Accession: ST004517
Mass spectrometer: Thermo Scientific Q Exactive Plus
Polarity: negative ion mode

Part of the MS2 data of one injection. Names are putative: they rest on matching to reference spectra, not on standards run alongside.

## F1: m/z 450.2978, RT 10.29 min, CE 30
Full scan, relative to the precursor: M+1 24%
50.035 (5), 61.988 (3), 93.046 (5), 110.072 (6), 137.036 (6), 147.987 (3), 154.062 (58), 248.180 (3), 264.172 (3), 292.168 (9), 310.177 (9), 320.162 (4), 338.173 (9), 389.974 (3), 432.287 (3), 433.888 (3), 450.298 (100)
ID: Likely formula C24H41N3O5 ([M-H]-, ion C24H40N3O5-). Confidence 0.96.

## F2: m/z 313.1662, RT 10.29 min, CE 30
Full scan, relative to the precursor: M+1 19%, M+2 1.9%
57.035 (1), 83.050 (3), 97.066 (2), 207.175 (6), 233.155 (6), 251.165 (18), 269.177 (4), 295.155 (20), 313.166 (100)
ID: Likely formula C16H26O6 ([M-H]-, ion C16H25O6-). Confidence 0.99.
Ranked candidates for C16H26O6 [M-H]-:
  0.05 O=C(O)CCCCC1OC1CCC1OC1CCCCC(=O)O
  0.04 6,11-dioxohexadecanedioic acid, O=C(O)CCCCC(=O)CCCCC(=O)CCCCC(=O)O
  0.91 something else

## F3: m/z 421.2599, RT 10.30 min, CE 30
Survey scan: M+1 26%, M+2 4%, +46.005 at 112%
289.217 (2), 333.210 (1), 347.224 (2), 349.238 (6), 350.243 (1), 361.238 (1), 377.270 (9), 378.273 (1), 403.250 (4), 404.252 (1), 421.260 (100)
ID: Main product ions: 403.250 C24H35O5-, 377.270 C23H37O4-, 349.238 C21H33O4-. The ion is C24H37O6-. Confidence 1.00.

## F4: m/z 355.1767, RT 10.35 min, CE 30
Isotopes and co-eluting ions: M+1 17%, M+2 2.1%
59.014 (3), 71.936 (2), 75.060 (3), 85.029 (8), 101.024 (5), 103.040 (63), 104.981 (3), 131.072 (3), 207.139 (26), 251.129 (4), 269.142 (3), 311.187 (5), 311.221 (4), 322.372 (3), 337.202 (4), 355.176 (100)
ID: Fragment formulas: 311.187 C17H27O5-, 251.129 C14H19O4-, 207.139 C13H19O2-, 103.040 C4H7O3-, 101.024 C4H5O3-, 85.029 C4H5O2-. Best ion formula, uncertain: C18H27O7-. Confidence 0.73.

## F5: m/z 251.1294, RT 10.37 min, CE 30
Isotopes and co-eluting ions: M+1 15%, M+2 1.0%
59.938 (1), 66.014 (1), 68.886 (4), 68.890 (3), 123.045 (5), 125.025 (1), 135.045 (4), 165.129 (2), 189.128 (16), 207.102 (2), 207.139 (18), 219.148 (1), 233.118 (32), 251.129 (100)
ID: Likely formula C14H20O4 ([M-H]-, ion C14H19O4-). Confidence 0.98.
Ranked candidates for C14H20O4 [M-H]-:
  0.13 O=C(O)CCCCCCCc1cc(O)cc(O)c1 (in silico)
  0.87 something else

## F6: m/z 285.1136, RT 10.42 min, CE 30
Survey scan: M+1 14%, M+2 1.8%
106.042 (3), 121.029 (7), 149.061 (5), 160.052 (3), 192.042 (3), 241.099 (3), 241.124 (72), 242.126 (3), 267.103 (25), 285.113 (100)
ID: Main product ions: 267.103 C17H15O3-, 241.124 C16H17O2-, 121.029 C7H5O2-. Likely formula C17H18O4 ([M-H]-, ion C17H17O4-). Confidence 0.98.
Ranked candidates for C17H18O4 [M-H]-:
  0.10 O=C(O)CCc1cc(O)cc(CCc2cccc(O)c2)c1
  0.04 2-hydroxy-6-[4-(4-hydroxyphenyl)butyl]benzoic acid, O=C(O)c1c(O)cccc1CCCCc1ccc(O)cc1
  0.86 something else

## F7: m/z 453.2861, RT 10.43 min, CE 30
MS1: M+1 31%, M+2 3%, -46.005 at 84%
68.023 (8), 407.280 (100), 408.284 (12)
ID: The ion is C25H41O7-. Confidence 0.99.

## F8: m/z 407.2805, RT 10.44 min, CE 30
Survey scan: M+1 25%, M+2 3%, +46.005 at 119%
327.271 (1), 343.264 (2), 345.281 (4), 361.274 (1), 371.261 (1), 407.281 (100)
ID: Fragments: 361.274 C23H37O3-, 345.281 C23H37O2-, 343.264 C23H35O2-, 327.271 C23H35O-. The ion is C24H39O5-. Confidence 1.00.

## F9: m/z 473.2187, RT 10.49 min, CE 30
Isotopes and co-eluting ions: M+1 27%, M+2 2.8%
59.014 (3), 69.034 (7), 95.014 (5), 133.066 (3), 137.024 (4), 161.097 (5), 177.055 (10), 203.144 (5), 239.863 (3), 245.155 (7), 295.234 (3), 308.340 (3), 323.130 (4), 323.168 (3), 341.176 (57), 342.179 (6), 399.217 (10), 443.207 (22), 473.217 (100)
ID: Fragments: 443.207 C25H31O7-, 341.176 C21H25O4-. Likely formula C26H34O8 ([M-H]-, ion C26H33O8-). Confidence 0.97.

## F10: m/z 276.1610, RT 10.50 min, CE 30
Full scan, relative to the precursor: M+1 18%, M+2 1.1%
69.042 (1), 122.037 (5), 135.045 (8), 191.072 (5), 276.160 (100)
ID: Fragment formulas: 191.072 C11H11O3-, 135.045 C8H7O2-. The ion is C16H22NO3-. Confidence 0.99.
Ranked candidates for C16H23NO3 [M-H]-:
  0.11 O=C(CCCCc1ccc(O)c(O)c1)N1CCCCC1
  0.89 something else

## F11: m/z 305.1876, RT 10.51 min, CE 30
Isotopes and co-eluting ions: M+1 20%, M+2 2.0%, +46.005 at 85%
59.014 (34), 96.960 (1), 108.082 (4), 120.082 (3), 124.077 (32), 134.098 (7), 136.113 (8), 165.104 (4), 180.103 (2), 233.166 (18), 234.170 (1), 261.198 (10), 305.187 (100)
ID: The ion is C17H25N2O3-. Confidence 0.97.

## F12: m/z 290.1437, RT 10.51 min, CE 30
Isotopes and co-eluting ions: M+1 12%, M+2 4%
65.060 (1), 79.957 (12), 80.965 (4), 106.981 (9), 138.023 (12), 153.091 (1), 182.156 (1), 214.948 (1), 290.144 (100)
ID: Likely formula C13H25NO4S ([M-H]-, ion C13H24NO4S-). Confidence 0.98.

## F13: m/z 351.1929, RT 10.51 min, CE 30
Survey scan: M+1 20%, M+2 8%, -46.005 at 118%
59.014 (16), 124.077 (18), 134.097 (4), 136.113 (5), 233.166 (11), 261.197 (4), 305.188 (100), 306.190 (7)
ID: The ion is C18H27N2O5-. Confidence 0.98.

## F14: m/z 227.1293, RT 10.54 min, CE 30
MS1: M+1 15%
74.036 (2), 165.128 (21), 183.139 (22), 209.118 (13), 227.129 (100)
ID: Likely formula C12H20O4 ([M-H]-, ion C12H19O4-). Confidence 0.99.

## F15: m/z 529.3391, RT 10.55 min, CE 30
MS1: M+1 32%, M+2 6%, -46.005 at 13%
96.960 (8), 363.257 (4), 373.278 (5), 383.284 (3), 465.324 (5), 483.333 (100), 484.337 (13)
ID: Fragment formulas: 483.333 C27H47O7-, 465.324 C27H45O6-. The ion is C28H49O9-. Confidence 1.00.

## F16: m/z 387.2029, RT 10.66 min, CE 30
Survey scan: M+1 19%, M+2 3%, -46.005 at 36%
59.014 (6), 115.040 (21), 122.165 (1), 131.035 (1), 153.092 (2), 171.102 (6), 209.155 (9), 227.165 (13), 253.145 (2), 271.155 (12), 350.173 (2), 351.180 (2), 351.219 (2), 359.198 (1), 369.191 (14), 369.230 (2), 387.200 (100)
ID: The ion is C19H31O8-. Likely class: Fatty Acyls. Confidence 1.00.

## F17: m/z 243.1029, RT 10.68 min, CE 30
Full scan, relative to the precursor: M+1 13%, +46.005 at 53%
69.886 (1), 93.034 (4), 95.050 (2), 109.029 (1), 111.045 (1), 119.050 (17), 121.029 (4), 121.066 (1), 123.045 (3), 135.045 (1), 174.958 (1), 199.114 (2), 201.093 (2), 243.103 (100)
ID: Main product ions: 121.029 C7H5O2-, 119.050 C8H7O-, 93.034 C6H5O-. The ion is C15H15O3-. Confidence 1.00.

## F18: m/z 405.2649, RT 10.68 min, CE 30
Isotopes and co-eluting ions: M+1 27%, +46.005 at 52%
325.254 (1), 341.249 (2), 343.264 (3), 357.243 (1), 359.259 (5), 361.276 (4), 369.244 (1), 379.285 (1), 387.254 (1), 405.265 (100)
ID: Fragments: 361.276 C23H37O3-, 359.259 C23H35O3-, 343.264 C23H35O2-, 341.249 C23H33O2-. The ion is C24H37O5-. Likely class: Steroids and steroid derivatives. Confidence 1.00.

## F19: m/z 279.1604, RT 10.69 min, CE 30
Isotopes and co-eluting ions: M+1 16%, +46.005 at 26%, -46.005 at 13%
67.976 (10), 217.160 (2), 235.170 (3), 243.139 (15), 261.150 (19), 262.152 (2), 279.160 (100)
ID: The ion is C16H23O4-. Confidence 0.99.

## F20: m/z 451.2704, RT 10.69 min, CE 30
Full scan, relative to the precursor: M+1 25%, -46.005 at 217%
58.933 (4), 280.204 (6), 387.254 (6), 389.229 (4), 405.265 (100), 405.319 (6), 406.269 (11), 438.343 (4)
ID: The ion is C25H39O7-. Likely class: Steroids and steroid derivatives. Confidence 1.00.

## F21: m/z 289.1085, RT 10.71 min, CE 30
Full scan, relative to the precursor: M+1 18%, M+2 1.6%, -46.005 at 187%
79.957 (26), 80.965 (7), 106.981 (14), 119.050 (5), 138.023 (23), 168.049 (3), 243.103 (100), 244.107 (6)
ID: Fragments: 243.103 C15H15O3-, 119.050 C8H7O-. The ion is C16H17O5-. Confidence 0.97.

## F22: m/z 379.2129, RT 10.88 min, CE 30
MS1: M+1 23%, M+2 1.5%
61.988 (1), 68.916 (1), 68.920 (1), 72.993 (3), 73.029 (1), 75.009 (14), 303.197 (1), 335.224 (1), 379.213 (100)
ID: The ion is C21H31O6-. Likely class: Steroids and steroid derivatives. Confidence 0.99.
Ranked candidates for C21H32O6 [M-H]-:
  0.36 CC12CCC(O)CC1CCC1C2C(=O)CC2(C)C1CCC2(O)C(O)C(=O)O
  0.64 something else

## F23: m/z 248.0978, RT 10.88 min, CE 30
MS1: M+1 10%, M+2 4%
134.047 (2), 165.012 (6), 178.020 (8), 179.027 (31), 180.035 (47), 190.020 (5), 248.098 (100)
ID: Main product ions: 190.020 C7H4N5S-, 180.035 C6H6N5S-, 178.020 C6H4N5S-. Likely formula C11H15N5S ([M-H]-, ion C11H14N5S-). Confidence 0.98.
Ranked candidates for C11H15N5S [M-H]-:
  0.43 N-(3-methylbut-2-enyl)-2-methylsulfanyl-7H-purin-6-amine, CSc1nc(NCC=C(C)C)c2[nH]cnc2n1
  0.09 N-(3-methylbut-2-enyl)-8-methylsulfanyl-7H-purin-6-amine, CSc1nc2ncnc(NCC=C(C)C)c2[nH]1
  0.48 something else

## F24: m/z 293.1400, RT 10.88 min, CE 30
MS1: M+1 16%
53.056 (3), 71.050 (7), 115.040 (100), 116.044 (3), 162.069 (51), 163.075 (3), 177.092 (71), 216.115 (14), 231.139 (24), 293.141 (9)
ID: The ion is C16H21O5-. Confidence 1.00.

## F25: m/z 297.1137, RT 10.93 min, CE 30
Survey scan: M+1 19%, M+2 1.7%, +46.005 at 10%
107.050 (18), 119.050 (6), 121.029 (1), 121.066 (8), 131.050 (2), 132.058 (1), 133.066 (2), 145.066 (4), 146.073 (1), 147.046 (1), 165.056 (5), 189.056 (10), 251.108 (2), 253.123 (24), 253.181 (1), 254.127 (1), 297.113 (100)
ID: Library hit: Enterolactone; C18H18O4; [M-H]-; O=C1OCC(Cc2cccc(O)c2)C1Cc1cccc(O)c1. Isomers are not excluded.
